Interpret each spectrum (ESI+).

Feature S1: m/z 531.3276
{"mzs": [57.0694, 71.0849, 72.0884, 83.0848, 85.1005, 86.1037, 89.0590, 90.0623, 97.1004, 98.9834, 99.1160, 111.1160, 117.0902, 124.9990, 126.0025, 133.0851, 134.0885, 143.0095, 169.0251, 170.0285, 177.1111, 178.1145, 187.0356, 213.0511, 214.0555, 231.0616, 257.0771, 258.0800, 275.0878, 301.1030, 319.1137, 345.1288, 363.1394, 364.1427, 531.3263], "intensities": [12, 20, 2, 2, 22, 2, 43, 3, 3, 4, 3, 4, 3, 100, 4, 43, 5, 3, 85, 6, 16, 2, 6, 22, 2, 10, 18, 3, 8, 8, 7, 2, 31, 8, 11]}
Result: C24H52O10P+; most likely C24H51O10P as [M+H]+. No structure assigned. Likely class: Organic phosphoric acids and derivatives. Elutes at 9.0 min.
Candidates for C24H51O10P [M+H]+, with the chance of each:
CCCCCCCCCCCCOCCOCCOCCOCCOCCOCCOP(=O)(O)O (in silico), p=21%
other, p=79%
Peak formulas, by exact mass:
57.0694 = C4H9+
71.0849 = C5H11+
85.1005 = C6H13+
89.0590 = C4H9O2+
124.9990 = C2H6O4P+
133.0851 = C6H13O3+
169.0251 = C4H10O5P+
177.1111 = C8H17O4+
187.0356 = C4H12O6P+
213.0511 = C6H14O6P+
231.0616 = C6H16O7P+
257.0771 = C8H18O7P+
275.0878 = C8H20O8P+
301.1030 = C10H22O8P+
319.1137 = C10H24O9P+
363.1394 = C12H28O10P+
531.3263 = C24H52O10P+ (precursor)

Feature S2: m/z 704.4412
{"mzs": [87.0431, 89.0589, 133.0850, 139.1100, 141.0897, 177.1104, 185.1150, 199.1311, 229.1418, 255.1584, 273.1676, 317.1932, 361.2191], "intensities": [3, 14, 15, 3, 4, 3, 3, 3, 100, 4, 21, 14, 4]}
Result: C32H66NO15+; most likely C32H62O15 as [M+NH4]+. No structure assigned. Elutes at 6.6 min.
Candidates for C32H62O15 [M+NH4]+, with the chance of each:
O=C(O)CCCCCCCCC(=O)OCCOCCOCCOCCOCCOCCOCCOCCOCCOCCOCCO (in silico), p=12%
O=C(CCCCCCCCC(=O)OCCOCCOCCOCCOCCOCCO)OCCOCCOCCOCCOCCO (in silico), p=4%
other, p=84%
Peak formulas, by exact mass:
89.0589 = C4H9O2+
133.0850 = C6H13O3+
141.0897 = C8H13O2+
229.1418 = C12H21O4+
273.1676 = C14H25O5+
317.1932 = C16H29O6+
361.2191 = C18H33O7+

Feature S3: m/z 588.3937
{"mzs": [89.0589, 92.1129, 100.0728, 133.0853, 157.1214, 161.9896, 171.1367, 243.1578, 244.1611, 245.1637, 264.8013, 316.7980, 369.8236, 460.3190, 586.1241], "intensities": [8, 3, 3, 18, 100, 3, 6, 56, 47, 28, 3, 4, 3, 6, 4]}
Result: C27H58NO12+; most likely C27H54O12 as [M+NH4]+. No structure assigned. Elutes at 7.7 min.
Candidates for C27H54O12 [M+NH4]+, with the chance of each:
CCCCCCC(=O)OCCOCCOCCOCCOCCOCCOCCOCCOCCOCCO, p=50%
other, p=50%
Peak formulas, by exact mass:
89.0589 = C4H9O2+
133.0853 = C6H13O3+
157.1214 = C9H17O2+
171.1367 = C10H19O2+
243.1578 = C13H23O4+

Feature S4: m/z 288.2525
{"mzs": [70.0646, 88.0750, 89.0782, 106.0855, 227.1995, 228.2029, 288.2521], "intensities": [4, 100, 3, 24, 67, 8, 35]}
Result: Lauryl diethanolamide, CCCCCCCCCCCC(=O)N(CCO)CCO or a close isomer (C16H33NO3, [M+H]+). Elutes at 7.9 min.
Candidates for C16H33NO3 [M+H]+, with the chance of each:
Lauryl diethanolamide, CCCCCCCCCCCC(=O)N(CCO)CCO, p=15%
other, p=85%
Peak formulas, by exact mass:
70.0646 = C4H8N+
88.0750 = C4H10NO+
106.0855 = C4H12NO2+
227.1995 = C14H27O2+ (C2H7NO lost)
288.2521 = C16H34NO3+ (precursor)

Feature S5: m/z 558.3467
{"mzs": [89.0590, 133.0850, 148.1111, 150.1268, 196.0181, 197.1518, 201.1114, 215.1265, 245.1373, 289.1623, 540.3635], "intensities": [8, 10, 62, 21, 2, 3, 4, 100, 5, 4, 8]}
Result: The ion is C25H52NO12+. Elutes at 6.6 min.
Peak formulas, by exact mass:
89.0590 = C4H9O2+
133.0850 = C6H13O3+
150.1268 = C10H16N+
201.1114 = C10H17O4+
215.1265 = C11H19O4+
245.1373 = C12H21O5+
289.1623 = C14H25O6+

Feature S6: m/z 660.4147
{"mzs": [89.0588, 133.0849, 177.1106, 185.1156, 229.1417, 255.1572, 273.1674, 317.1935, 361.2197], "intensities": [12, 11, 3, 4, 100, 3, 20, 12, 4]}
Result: C30H62NO14+; most likely C30H58O14 as [M+NH4]+. No structure assigned. Elutes at 6.5 min.
Candidates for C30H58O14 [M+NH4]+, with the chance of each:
O=C(CCCCCCCCC(=O)OCCOCCOCCOCCOCCO)OCCOCCOCCOCCOCCO (in silico), p=11%
O=C(O)CCCCCCCCC(=O)OCCOCCOCCOCCOCCOCCOCCOCCOCCOCCO (in silico), p=5%
other, p=84%
Peak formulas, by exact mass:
89.0588 = C4H9O2+
133.0849 = C6H13O3+
229.1417 = C12H21O4+
273.1674 = C14H25O5+
317.1935 = C16H29O6+
361.2197 = C18H33O7+

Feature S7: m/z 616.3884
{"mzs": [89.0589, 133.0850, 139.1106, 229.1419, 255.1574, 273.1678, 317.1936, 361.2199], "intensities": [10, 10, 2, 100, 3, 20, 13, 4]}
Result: C28H58NO13+; most likely C28H54O13 as [M+NH4]+. No structure assigned. Elutes at 6.5 min.
Candidates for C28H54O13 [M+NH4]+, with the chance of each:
O=C(CCCCCCCCC(=O)OCCOCCOCCOCCOCCO)OCCOCCOCCOCCO (in silico), p=9%
O=C(O)CCCCCCCCC(=O)OCCOCCOCCOCCOCCOCCOCCOCCOCCO (in silico), p=7%
other, p=84%
Peak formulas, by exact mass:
89.0589 = C4H9O2+
133.0850 = C6H13O3+
229.1419 = C12H21O4+
273.1678 = C14H25O5+
317.1936 = C16H29O6+

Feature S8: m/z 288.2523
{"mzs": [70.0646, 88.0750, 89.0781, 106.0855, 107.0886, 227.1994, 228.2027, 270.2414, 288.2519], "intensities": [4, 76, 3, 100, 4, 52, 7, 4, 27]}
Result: [M+H]+ of Lauryl diethanolamide (C16H33NO3); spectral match. N(CCO)(CCO)C(=O)CCCCCCCCCCC Branching and double-bond position are not determined by this spectrum. (Lipids and lipid-like molecules / Fatty Acyls). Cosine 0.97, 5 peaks. Elutes at 8.6 min.
Peak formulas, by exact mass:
70.0646 = C4H8N+
88.0750 = C4H10NO+
106.0855 = C4H12NO2+
227.1994 = C14H27O2+ (C2H7NO lost)
270.2414 = C16H32NO2+ (H2O lost)
288.2519 = C16H34NO3+ (precursor)

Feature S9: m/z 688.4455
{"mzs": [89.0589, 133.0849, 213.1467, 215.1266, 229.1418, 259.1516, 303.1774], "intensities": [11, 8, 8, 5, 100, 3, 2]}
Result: C32H66NO14+; most likely C32H62O14 as [M+NH4]+. No structure assigned. Elutes at 7.2 min.
Peak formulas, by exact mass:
89.0589 = C4H9O2+
133.0849 = C6H13O3+
213.1467 = C12H21O3+
215.1266 = C11H19O4+
229.1418 = C12H21O4+

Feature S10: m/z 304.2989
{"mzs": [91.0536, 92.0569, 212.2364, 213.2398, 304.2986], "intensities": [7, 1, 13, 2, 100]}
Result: Benzododecinium, CCCCCCCCCCCC[N+](C)(C)Cc1ccccc1 or a close isomer (C21H38N, [M]+). Likely class: Benzene and substituted derivatives. Elutes at 8.8 min.
Candidates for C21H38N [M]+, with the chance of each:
Benzododecinium, CCCCCCCCCCCC[N+](C)(C)Cc1ccccc1, p=97%
other, p=3%
Peak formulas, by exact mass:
91.0536 = C7H7+
212.2364 = C14H30N+ (C7H8 lost)
304.2986 = C21H38N+ (precursor)

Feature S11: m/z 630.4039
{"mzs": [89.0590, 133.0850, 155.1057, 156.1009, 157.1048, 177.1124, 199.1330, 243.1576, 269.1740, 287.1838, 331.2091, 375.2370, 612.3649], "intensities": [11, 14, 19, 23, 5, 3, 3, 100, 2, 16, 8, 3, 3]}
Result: The ion is C29H60NO13+. Elutes at 7.0 min.
Peak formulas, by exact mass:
89.0590 = C4H9O2+
133.0850 = C6H13O3+
155.1057 = C9H15O2+
156.1009 = C8H14NO2+
243.1576 = C13H23O4+
287.1838 = C15H27O5+
331.2091 = C17H31O6+

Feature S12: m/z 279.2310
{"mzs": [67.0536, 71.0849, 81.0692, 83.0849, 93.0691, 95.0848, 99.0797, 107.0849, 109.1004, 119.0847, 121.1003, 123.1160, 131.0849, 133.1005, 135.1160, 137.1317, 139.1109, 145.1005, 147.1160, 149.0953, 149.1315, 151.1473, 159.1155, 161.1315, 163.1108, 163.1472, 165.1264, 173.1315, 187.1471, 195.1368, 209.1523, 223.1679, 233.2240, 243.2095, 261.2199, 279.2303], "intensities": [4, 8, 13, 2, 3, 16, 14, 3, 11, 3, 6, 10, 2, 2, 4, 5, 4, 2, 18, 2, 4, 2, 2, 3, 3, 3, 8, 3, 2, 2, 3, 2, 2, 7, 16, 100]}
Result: The ion is C18H31O2+. Likely class: Fatty Acyls. Elutes at 8.0 min.
Peak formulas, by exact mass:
67.0536 = C5H7+
71.0849 = C5H11+
81.0692 = C6H9+
83.0849 = C6H11+
93.0691 = C7H9+
95.0848 = C7H11+
99.0797 = C6H11O+
107.0849 = C8H11+
109.1004 = C8H13+
119.0847 = C9H11+
121.1003 = C9H13+
123.1160 = C9H15+
131.0849 = C10H11+
133.1005 = C10H13+
135.1160 = C10H15+
137.1317 = C10H17+
139.1109 = C9H15O+
145.1005 = C11H13+
147.1160 = C11H15+
149.0953 = C10H13O+
149.1315 = C11H17+
151.1473 = C11H19+
161.1315 = C12H17+
163.1108 = C11H15O+
163.1472 = C12H19+
165.1264 = C11H17O+
195.1368 = C12H19O2+ (C6H12 lost)
209.1523 = C13H21O2+ (C5H10 lost)
223.1679 = C14H23O2+ (C4H8 lost)
233.2240 = C17H29+ (CH2O2 lost)
243.2095 = C18H27+ (2 H2O lost)
261.2199 = C18H29O+ (H2O lost)
279.2303 = C18H31O2+ (precursor)

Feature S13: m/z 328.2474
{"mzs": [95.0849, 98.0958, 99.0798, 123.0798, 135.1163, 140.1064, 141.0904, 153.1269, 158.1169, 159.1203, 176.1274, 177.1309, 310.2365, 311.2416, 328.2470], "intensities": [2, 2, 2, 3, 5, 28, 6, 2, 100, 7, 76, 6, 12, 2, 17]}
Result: [M+H]+ of C18H33NO4; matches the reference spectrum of CC(C)CC1NC(=O)CCCCCCCC(C)OC(=O)CC1O. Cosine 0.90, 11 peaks. Elutes at 7.8 min.
Peak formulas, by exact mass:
123.0798 = C8H11O+
135.1163 = C10H15+
140.1064 = C8H14NO+
158.1169 = C8H16NO2+
176.1274 = C8H18NO3+
328.2470 = C18H34NO4+ (precursor)

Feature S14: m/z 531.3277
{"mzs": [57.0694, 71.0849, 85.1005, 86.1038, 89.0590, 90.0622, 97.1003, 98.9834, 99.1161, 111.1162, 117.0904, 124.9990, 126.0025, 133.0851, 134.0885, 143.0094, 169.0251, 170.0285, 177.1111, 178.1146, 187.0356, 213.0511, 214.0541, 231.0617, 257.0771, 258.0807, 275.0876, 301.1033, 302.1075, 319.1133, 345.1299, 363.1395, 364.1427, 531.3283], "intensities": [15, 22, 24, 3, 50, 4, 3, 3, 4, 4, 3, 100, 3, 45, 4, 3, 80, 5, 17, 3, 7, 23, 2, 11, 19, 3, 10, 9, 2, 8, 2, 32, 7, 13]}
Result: C24H52O10P+; most likely C24H51O10P as [M+H]+. No structure assigned. Likely class: Organic phosphoric acids and derivatives. Elutes at 9.0 min.
Candidates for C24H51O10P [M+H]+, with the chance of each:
CCCCCCCCCCCCOCCOCCOCCOCCOCCOCCOP(=O)(O)O (in silico), p=21%
other, p=79%
Peak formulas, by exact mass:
57.0694 = C4H9+
71.0849 = C5H11+
85.1005 = C6H13+
89.0590 = C4H9O2+
124.9990 = C2H6O4P+
133.0851 = C6H13O3+
169.0251 = C4H10O5P+
177.1111 = C8H17O4+
187.0356 = C4H12O6P+
213.0511 = C6H14O6P+
231.0617 = C6H16O7P+
257.0771 = C8H18O7P+
275.0876 = C8H20O8P+
301.1033 = C10H22O8P+
319.1133 = C10H24O9P+
363.1395 = C12H28O10P+
531.3283 = C24H52O10P+ (precursor)

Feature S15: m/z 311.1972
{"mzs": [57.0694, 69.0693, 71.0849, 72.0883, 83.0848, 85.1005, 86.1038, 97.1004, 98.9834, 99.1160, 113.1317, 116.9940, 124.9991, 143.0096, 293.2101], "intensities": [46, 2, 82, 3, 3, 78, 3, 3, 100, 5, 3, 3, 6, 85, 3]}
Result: C14H32O5P+; most likely C14H31O5P as [M+H]+. No structure assigned. Elutes at 8.9 min.
Peak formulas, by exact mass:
57.0694 = C4H9+
71.0849 = C5H11+
85.1005 = C6H13+
98.9834 = H4O4P+
99.1160 = C7H15+
124.9991 = C2H6O4P+
143.0096 = C2H8O5P+

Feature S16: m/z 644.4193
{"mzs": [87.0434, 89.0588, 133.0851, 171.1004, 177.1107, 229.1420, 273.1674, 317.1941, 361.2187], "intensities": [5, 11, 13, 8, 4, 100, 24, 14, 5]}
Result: C30H62NO13+; most likely C30H58O13 as [M+NH4]+. No structure assigned. Elutes at 6.5 min.
Peak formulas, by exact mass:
87.0434 = C4H7O2+
89.0588 = C4H9O2+
133.0851 = C6H13O3+
171.1004 = C9H15O3+
229.1420 = C12H21O4+
273.1674 = C14H25O5+
317.1941 = C16H29O6+

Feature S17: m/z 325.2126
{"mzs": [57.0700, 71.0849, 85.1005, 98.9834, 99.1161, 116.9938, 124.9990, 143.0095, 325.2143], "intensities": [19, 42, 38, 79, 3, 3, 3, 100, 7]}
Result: C15H34O5P+; most likely C15H33O5P as [M+H]+. No structure assigned. Likely class: Organic phosphoric acids and derivatives. Elutes at 8.9 min.
Candidates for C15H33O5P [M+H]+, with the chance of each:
2-hydroxyethyl tridecyl hydrogen phosphate, CCCCCCCCCCCCCOP(=O)(O)OCCO, p=19%
2-tridecoxyethyl dihydrogen phosphate, CCCCCCCCCCCCCOCCOP(=O)(O)O, p=6%
other, p=75%
Peak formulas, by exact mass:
57.0700 = C4H9+
71.0849 = C5H11+
85.1005 = C6H13+
98.9834 = H4O4P+
143.0095 = C2H8O5P+
325.2143 = C15H34O5P+ (precursor)

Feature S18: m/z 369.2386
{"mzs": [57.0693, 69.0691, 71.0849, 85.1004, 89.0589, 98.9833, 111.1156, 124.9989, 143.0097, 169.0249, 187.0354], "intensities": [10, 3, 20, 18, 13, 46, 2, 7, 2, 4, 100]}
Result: C17H38O6P+; most likely C17H37O6P as [M+H]+. No structure assigned. Likely class: Organic phosphoric acids and derivatives. Elutes at 8.9 min.
Candidates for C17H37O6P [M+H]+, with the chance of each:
2-(2-tridecoxyethoxy)ethyl dihydrogen phosphate, CCCCCCCCCCCCCOCCOCCOP(=O)(O)O, p=23%
2-[2-(11-methyldodecoxy)ethoxy]ethyl dihydrogen phosphate, CC(C)CCCCCCCCCCOCCOCCOP(=O)(O)O, p=13%
other, p=64%
Peak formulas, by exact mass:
57.0693 = C4H9+
71.0849 = C5H11+
85.1004 = C6H13+
89.0589 = C4H9O2+
98.9833 = H4O4P+
124.9989 = C2H6O4P+
187.0354 = C4H12O6P+

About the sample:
Source given for the study: environmental samples
Instrument: LTQ Orbitrap Elite
Material: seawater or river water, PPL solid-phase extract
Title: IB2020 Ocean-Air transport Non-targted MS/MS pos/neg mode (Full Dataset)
